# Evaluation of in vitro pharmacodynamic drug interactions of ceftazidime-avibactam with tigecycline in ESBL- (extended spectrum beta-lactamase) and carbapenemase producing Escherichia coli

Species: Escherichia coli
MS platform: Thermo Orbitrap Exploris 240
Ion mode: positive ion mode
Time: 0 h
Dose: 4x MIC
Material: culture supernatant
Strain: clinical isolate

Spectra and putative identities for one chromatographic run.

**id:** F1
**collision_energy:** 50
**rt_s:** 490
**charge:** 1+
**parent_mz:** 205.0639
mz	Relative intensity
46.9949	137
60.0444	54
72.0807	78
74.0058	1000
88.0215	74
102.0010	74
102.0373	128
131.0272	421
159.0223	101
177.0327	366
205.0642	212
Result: Ion formula C7H13N2O3S+; adduct and structure open. Likely class: Carboxylic acids and derivatives. Estimated probability 0.97.
Annotated peaks: 46.9949: CH3S+ | 60.0444: C2H6NO+ | 72.0807: C4H10N+ | 74.0058: C2H4NS+ | 88.0215: C3H6NS+ | 102.0010: C3H4NOS+ | 102.0373: C4H8NS+ | 131.0272: C4H7N2OS+ | 159.0223: C5H7N2O2S+ | 177.0327: C5H9N2O3S+ | 205.0642: C7H13N2O3S+ precursor

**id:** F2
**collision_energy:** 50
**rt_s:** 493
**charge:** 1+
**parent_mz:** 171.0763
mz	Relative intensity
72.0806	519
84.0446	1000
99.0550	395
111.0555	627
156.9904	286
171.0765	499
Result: Likely formula C7H10N2O3 ([M+H]+, ion C7H11N2O3+). Estimated probability 0.91.
Possible structures for C7H10N2O3 [M+H]+ (probability): 3-(2-methyl-5-oxo-1,4-dihydroimidazol-4-yl)propanoic acid, CC1=NC(CCC(=O)O)C(=O)N1 (0.07) | COC(=O)C1NC(=N)C=CC1O (in silico) (0.07) | other (0.86)
Annotated peaks: 72.0806: C4H10N+ | 84.0446: C4H6NO+ | 99.0550: C4H7N2O+ | 111.0555: C5H7N2O+ | 171.0765: C7H11N2O3+ precursor

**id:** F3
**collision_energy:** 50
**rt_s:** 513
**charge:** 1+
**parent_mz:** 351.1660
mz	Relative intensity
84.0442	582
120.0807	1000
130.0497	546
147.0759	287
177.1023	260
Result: Likely formula C16H22N4O5 ([M+H]+, ion C16H23N4O5+). Estimated probability 1.00.
Possible structures for C16H22N4O5 [M+H]+ (probability): Gly-Phe-Gln, NCC(=O)NC(Cc1ccccc1)C(=O)NC(CCC(N)=O)C(=O)O (0.15) | Phe-Gly-Gln, NC(=O)CCC(NC(=O)CNC(=O)C(N)Cc1ccccc1)C(=O)O (0.06) | other (0.79)
Annotated peaks: 84.0442: C4H6NO+ | 120.0807: C8H10N+ | 130.0497: C5H8NO3+ | 147.0759: C5H11N2O3+ | 177.1023: C10H13N2O+

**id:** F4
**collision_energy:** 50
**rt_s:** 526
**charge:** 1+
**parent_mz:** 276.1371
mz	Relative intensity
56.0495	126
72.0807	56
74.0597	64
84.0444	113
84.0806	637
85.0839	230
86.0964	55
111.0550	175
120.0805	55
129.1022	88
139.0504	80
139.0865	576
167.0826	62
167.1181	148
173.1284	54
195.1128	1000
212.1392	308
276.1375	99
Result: Formula C11H21N3O3S ([M+H]+), rings plus double bonds: 3. No structure assigned.
Annotated peaks: 56.0495: C3H6N+ | 72.0807: C4H10N+ | 74.0597: C3H8NO+ | 84.0444: C4H6NO+ | 84.0806: C5H10N+ | 86.0964: C5H12N+ | 111.0550: C5H7N2O+ | 120.0805: C8H10N+ | 129.1022: C6H13N2O+ | 139.0504: C6H7N2O2+ | 139.0865: C7H11N2O+ | 167.1181: C9H15N2O+ | 173.1284: C8H17N2O2+ | 195.1128: C10H15N2O2+ | 212.1392: C10H18N3O2+ | 276.1375: C11H22N3O3S+ precursor

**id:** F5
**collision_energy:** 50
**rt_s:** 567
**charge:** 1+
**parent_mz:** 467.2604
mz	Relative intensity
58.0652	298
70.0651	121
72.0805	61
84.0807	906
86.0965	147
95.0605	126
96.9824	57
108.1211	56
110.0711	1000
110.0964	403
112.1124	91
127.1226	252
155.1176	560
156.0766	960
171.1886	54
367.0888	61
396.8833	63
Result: C21H35N6O6+ fits the precursor and fragments; [M+H]+ of C21H34N6O6. Structure not assigned.
Annotated peaks: 58.0652: C3H8N+ | 70.0651: C4H8N+ | 72.0805: C4H10N+ | 84.0807: C5H10N+ | 86.0965: C5H12N+ | 95.0605: C5H7N2+ | 110.0711: C5H8N3+ | 110.0964: C7H12N+ | 112.1124: C7H14N+ | 127.1226: C7H15N2+ | 155.1176: C8H15N2O+ | 156.0766: C6H10N3O2+

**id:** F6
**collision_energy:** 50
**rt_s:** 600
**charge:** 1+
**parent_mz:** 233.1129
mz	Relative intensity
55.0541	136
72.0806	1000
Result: Likely formula C9H16N2O5 ([M+H]+, ion C9H17N2O5+). Likely class: Carboxylic acids and derivatives. Estimated probability 1.00.
Possible structures for C9H16N2O5 [M+H]+ (probability): H-val-asp-oh, CC(C)C(N)C(=O)NC(CC(=O)O)C(=O)O (0.46) | other (0.54)
Annotated peaks: 55.0541: C4H7+ | 72.0806: C4H10N+

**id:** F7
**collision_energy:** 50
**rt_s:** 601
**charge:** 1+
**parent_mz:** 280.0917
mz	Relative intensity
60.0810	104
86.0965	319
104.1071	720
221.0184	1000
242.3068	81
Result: [M+Na]+ of C8H20NO6P: Glycero-3-phosphocholine, C[N+](C)(C)CCOP(=O)([O-])OCC(O)CO. Likely class: Glycerophospholipids. Estimated probability 0.98.
Possible structures for C8H20NO6P [M+Na]+ (probability): Glycero-3-phosphocholine, C[N+](C)(C)CCOP(=O)([O-])OCC(O)CO (0.98) | other (0.02)
Annotated peaks: 60.0810: C3H10N+ protonated trimethylamine | 86.0965: C5H12N+ | 104.1071: C5H14NO+ choline | 221.0184: C5H11NaO6P+ (piece *CCOP(=O)([O-])OCC(O)CO)

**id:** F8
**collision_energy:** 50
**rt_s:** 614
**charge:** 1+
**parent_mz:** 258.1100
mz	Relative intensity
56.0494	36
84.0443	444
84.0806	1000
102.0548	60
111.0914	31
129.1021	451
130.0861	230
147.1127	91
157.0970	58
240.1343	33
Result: Ion formula C8H21NO6P+; adduct and structure open. Likely class: Glycerophospholipids. Estimated probability 0.96.
Annotated peaks: 84.0443: C4H6NO+ | 84.0806: C5H10N+ | 102.0548: C4H8NO2+ | 130.0861: C6H12NO2+

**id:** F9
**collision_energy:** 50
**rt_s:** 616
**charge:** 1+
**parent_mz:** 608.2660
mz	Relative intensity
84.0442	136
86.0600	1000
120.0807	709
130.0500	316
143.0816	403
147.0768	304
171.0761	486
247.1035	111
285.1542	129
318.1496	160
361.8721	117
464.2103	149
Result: Likely formula C26H37N7O10 ([M+H]+, ion C26H38N7O10+). Estimated probability 0.90.
Annotated peaks: 84.0442: C4H6NO+ | 86.0600: C4H8NO+ | 120.0807: C8H10N+ | 130.0500: C5H8NO3+ | 143.0816: C6H11N2O2+ | 147.0768: C5H11N2O3+ | 171.0761: C7H11N2O3+ | 247.1035: C8H15N4O5+ | 285.1542: C11H25O8+ | 318.1496: C9H24N3O9+ | 464.2103: C16H30N7O9+

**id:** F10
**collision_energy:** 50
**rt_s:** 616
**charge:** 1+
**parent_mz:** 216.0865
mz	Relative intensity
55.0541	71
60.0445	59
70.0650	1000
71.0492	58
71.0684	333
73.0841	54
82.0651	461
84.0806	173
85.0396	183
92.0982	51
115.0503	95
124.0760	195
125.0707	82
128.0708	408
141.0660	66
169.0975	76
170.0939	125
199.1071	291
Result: Likely formula C9H13NO5 ([M+H]+, ion C9H14NO5+). Likely class: Carboxylic acids and derivatives. Estimated probability 0.91.
Possible structures for C9H13NO5 [M+H]+ (probability): CC(=O)NC1(C(=O)O)CCC(C(=O)O)C1 (in silico) (0.05) | CC(=O)N1C(C(=O)O)CCCC1C(=O)O (in silico) (0.05) | other (0.90)
Annotated peaks: 55.0541: C4H7+ | 60.0445: C2H6NO+ | 70.0650: C4H8N+ | 71.0492: C4H7O+ | 82.0651: C5H8N+ | 84.0806: C5H10N+ | 124.0760: C7H10NO+ | 128.0708: C6H10NO2+

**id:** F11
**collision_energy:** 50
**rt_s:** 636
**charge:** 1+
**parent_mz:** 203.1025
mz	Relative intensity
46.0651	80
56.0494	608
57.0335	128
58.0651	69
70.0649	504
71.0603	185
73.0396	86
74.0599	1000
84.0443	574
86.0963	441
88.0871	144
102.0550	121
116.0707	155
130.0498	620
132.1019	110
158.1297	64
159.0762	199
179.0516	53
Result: Ion formula C8H15N2O4+; adduct and structure open. Likely class: Carboxylic acids and derivatives. Estimated probability 1.00.
Annotated peaks: 46.0651: C2H8N+ | 56.0494: C3H6N+ | 57.0335: C3H5O+ | 58.0651: C3H8N+ | 70.0649: C4H8N+ | 71.0603: C3H7N2+ | 73.0396: C2H5N2O+ | 74.0599: C3H8NO+ | 84.0443: C4H6NO+ | 86.0963: C5H12N+ | 102.0550: C4H8NO2+ | 116.0707: C5H10NO2+ | 130.0498: C5H8NO3+ | 132.1019: C6H14NO2+ | 159.0762: C6H11N2O3+

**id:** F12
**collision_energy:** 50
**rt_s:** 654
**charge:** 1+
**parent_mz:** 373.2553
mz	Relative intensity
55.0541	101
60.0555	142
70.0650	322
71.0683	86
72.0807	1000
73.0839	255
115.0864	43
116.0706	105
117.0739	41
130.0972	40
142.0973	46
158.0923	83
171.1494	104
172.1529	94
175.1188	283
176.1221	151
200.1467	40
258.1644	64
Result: Likely formula C16H32N6O4 ([M+H]+, ion C16H33N6O4+). Likely class: Polypeptides. Estimated probability 0.99.
Possible structures for C16H32N6O4 [M+H]+ (probability): Val-Val-Arg, CC(C)C(N)C(=O)NC(C(=O)NC(CCCN=C(N)N)C(=O)O)C(C)C (0.18) | other (0.82)
Annotated peaks: 55.0541: C4H7+ | 70.0650: C4H8N+ | 72.0807: C4H10N+ | 115.0864: C5H11N2O+ | 116.0706: C5H10NO2+ | 142.0973: C6H12N3O+ | 158.0923: C6H12N3O2+ | 171.1494: C9H19N2O+ | 175.1188: C6H15N4O2+

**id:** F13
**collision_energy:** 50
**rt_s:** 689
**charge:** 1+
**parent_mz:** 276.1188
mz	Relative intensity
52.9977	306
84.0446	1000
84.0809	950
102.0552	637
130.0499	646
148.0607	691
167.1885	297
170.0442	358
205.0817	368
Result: Ion formula C10H18N3O6+; adduct and structure open. Likely class: Carboxylic acids and derivatives. Estimated probability 1.00.
Annotated peaks: 84.0446: C4H6NO+ | 84.0809: C5H10N+ | 102.0552: C4H8NO2+ | 130.0499: C5H8NO3+ | 148.0607: C5H10NO4+ | 170.0442: C7H8NO4+ | 205.0817: C7H13N2O5+

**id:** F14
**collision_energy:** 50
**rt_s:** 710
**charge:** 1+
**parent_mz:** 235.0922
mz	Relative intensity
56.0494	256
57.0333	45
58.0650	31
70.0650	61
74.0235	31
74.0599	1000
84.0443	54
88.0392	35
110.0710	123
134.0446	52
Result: Likely formula C8H14N2O6 ([M+H]+, ion C8H15N2O6+). Likely class: Carboxylic acids and derivatives. Estimated probability 1.00.
Possible structures for C8H14N2O6 [M+H]+ (probability): Thr-Asp, CC(O)C(N)C(=O)NC(CC(=O)O)C(=O)O (0.43) | other (0.57)
Annotated peaks: 56.0494: C3H6N+ | 57.0333: C3H5O+ | 70.0650: C4H8N+ | 74.0599: C3H8NO+ | 84.0443: C4H6NO+ | 134.0446: C4H8NO4+

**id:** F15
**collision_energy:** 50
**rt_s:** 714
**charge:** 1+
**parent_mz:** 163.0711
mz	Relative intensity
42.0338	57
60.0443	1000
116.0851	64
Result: Likely formula C5H10N2O4 ([M+H]+, ion C5H11N2O4+). Likely class: Carboxylic acids and derivatives. Estimated probability 0.99.
Possible structures for C5H10N2O4 [M+H]+ (probability): Serylglycine, NC(CO)C(=O)NCC(=O)O (0.34) | Glycyl-serine, NCC(=O)NC(CO)C(=O)O (0.03) | other (0.63)
Annotated peaks: 42.0338: C2H4N+ | 60.0443: C2H6NO+

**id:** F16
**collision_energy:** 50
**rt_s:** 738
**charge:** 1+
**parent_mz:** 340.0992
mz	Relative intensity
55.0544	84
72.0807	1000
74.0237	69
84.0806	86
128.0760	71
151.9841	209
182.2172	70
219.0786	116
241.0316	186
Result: Likely formula C11H21N3O5S2 ([M+H]+, ion C11H22N3O5S2+). Likely class: Carboxylic acids and derivatives. Estimated probability 0.98.
Possible structures for C11H21N3O5S2 [M+H]+ (probability): CC(C)C(N)C(=O)NC(CSSCC(N)C(=O)O)C(=O)O (in silico) (0.20) | other (0.80)
Annotated peaks: 55.0544: C4H7+ | 72.0807: C4H10N+ | 74.0237: C2H4NO2+ | 84.0806: C5H10N+ | 151.9841: C3H6NO2S2+ | 219.0786: C8H15N2O3S+ | 241.0316: C6H13N2O4S2+

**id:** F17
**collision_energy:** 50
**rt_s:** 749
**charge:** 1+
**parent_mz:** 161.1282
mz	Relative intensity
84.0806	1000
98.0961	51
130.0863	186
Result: Ion formula C7H17N2O2+; adduct and structure open. Likely class: Carboxylic acids and derivatives. Estimated probability 1.00.
Annotated peaks: 84.0806: C5H10N+ | 98.0961: C6H12N+ | 130.0863: C6H12NO2+

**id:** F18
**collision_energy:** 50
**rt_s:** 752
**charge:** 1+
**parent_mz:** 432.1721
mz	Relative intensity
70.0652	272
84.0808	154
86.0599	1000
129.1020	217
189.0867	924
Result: Likely formula C16H25N5O9 ([M+H]+, ion C16H26N5O9+). Estimated probability 0.97.
Annotated peaks: 70.0652: C4H8N+ | 84.0808: C5H10N+ | 86.0599: C4H8NO+ | 129.1020: C6H13N2O+ | 189.0867: C7H13N2O4+

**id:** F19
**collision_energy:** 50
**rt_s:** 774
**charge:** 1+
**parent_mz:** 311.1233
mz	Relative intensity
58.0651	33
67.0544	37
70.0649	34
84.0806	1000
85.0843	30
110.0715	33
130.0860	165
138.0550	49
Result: Formula C14H18N2O6 ([M+H]+), rings plus double bonds: 7. No structure assigned.
Annotated peaks: 84.0806: C5H10N+ | 130.0860: C6H12NO2+ | 138.0550: C7H8NO2+

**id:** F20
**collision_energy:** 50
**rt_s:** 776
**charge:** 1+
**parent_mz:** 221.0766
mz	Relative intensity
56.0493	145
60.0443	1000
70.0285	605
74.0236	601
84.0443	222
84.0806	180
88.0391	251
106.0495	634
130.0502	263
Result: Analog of Aspartyl-Aspartate (NC(CC(=O)O)C(=O)NC(CC(=O)O)C(=O)O); mass difference -27.9949, -CO. Likely C7H12N2O6, observed as [M+H]+. The scaffold is a hypothesis.
Annotated peaks: 60.0443: C2H6NO+ | 70.0285: C3H4NO+ | 74.0236: C2H4NO2+ | 84.0806: C5H10N+ | 88.0391: C3H6NO2+ | 106.0495: C3H8NO3+ | 130.0502: C5H8NO3+

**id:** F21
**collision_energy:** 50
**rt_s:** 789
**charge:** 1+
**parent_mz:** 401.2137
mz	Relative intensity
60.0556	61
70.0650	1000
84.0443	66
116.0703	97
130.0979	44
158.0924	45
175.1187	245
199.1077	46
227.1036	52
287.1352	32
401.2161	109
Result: Likely formula C16H28N6O6 ([M+H]+, ion C16H29N6O6+). Estimated probability 1.00.
Annotated peaks: 70.0650: C4H8N+ | 84.0443: C4H6NO+ | 116.0703: C5H10NO2+ | 130.0979: C5H12N3O+ | 158.0924: C6H12N3O2+ | 175.1187: C6H15N4O2+ | 199.1077: C9H15N2O3+ | 401.2161: C16H29N6O6+ precursor

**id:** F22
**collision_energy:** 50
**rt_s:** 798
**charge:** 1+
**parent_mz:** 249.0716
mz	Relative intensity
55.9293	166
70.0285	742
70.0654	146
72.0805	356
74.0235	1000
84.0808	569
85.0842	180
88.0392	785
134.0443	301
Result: Formula C8H12N2O7, ion [M+H]+. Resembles Aspartyl-Aspartate (NC(CC(=O)O)C(=O)NC(CC(=O)O)C(=O)O) but not peak for peak; possibly an isomer. Belongs to Carboxylic acids and derivatives.
Annotated peaks: 70.0285: C3H4NO+ | 70.0654: C4H8N+ | 72.0805: C4H10N+ | 74.0235: C2H4NO2+ | 84.0808: C5H10N+ | 88.0392: C3H6NO2+ | 134.0443: C4H8NO4+

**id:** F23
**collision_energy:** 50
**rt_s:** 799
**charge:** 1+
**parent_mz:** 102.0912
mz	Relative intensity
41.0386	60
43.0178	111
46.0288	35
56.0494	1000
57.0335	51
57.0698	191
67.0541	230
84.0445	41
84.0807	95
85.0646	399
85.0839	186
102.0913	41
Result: Ion formula C5H12NO+; adduct and structure open. Estimated probability 1.00.
Annotated peaks: 41.0386: C3H5+ | 43.0178: C2H3O+ | 56.0494: C3H6N+ | 57.0335: C3H5O+ | 57.0698: C4H9+ | 67.0541: C5H7+ | 84.0807: C5H10N+ | 85.0646: C5H9O+ | 102.0913: C5H12NO+ precursor

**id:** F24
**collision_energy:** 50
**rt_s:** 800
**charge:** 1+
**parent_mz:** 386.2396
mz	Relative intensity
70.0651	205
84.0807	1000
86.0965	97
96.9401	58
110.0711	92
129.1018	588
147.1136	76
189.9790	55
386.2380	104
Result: Likely formula C17H31N5O5 ([M+H]+, ion C17H32N5O5+). Estimated probability 0.91.
Annotated peaks: 70.0651: C4H8N+ | 84.0807: C5H10N+ | 86.0965: C5H12N+ | 110.0711: C5H8N3+ | 129.1018: C6H13N2O+ | 386.2380: C17H32N5O5+ precursor

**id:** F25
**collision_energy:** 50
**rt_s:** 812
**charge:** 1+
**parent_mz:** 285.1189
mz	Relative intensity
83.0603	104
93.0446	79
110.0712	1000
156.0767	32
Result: Likely formula C11H16N4O5 ([M+H]+, ion C11H17N4O5+). Likely class: Carboxylic acids and derivatives. Estimated probability 0.99.
Possible structures for C11H16N4O5 [M+H]+ (probability): Glutamylhistidine, NC(CCC(=O)O)C(=O)NC(Cc1c[nH]cn1)C(=O)O (0.23) | other (0.77)
Annotated peaks: 83.0603: C4H7N2+ | 93.0446: C5H5N2+ | 110.0712: C5H8N3+

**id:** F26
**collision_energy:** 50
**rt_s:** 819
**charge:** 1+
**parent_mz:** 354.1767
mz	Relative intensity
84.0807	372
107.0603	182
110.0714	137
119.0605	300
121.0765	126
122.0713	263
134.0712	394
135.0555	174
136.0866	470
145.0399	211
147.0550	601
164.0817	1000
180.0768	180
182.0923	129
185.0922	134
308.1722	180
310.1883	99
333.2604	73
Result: Likely formula C15H23N5O5 ([M+H]+, ion C15H24N5O5+). Estimated probability 0.75.
Annotated peaks: 84.0807: C5H10N+ | 107.0603: C6H7N2+ | 110.0714: C5H8N3+ | 119.0605: C7H7N2+ | 121.0765: C7H9N2+ | 122.0713: C6H8N3+ | 134.0712: C7H8N3+ | 135.0555: C7H7N2O+ | 136.0866: C7H10N3+ | 145.0399: C8H5N2O+ | 147.0550: C8H7N2O+ | 164.0817: C8H10N3O+ | 180.0768: C8H10N3O2+ | 182.0923: C8H12N3O2+ | 185.0922: C8H13N2O3+ | 308.1722: C14H22N5O3+

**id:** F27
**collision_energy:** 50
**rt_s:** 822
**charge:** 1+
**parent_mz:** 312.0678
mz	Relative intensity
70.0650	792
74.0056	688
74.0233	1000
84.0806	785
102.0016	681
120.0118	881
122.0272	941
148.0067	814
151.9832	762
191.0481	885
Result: Likely formula C9H17N3O5S2 ([M+H]+, ion C9H18N3O5S2+). Likely class: Carboxylic acids and derivatives. Estimated probability 0.93.
Possible structures for C9H17N3O5S2 [M+H]+ (probability): CC(N)C(=O)NC(CSSCC(N)C(=O)O)C(=O)O (in silico) (0.13) | CC(NC(=O)C(N)CSSCC(N)C(=O)O)C(=O)O (in silico) (0.03) | other (0.84)
Annotated peaks: 70.0650: C4H8N+ | 74.0056: C2H4NS+ | 74.0233: C2H4NO2+ | 84.0806: C5H10N+ | 102.0016: C3H4NOS+ | 120.0118: C3H6NO2S+ | 122.0272: C3H8NO2S+ | 148.0067: C4H6NO3S+ | 151.9832: C3H6NO2S2+ | 191.0481: C6H11N2O3S+

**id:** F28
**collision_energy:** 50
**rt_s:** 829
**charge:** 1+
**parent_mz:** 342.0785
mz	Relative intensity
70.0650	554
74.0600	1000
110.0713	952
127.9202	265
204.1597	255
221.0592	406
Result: Likely formula C10H19N3O6S2 ([M+H]+, ion C10H20N3O6S2+). Likely class: Carboxylic acids and derivatives. Estimated probability 0.94.
Possible structures for C10H19N3O6S2 [M+H]+ (probability): CC(O)C(N)C(=O)NC(CSSCC(N)C(=O)O)C(=O)O (in silico) (0.20) | other (0.80)
Annotated peaks: 70.0650: C4H8N+ | 74.0600: C3H8NO+ | 110.0713: C5H8N3+ | 221.0592: C7H13N2O4S+

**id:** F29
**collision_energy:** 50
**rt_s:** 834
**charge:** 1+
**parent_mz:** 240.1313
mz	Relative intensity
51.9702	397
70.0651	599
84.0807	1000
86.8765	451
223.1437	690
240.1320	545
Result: Likely formula C9H19N3O3 ([M+Na]+, ion C9H19N3NaO3+). This ion alone may not settle the call. Estimated probability 0.92.
Annotated peaks: 70.0651: C4H8N+ | 84.0807: C5H10N+ | 240.1320: C9H19N3NaO3+ precursor
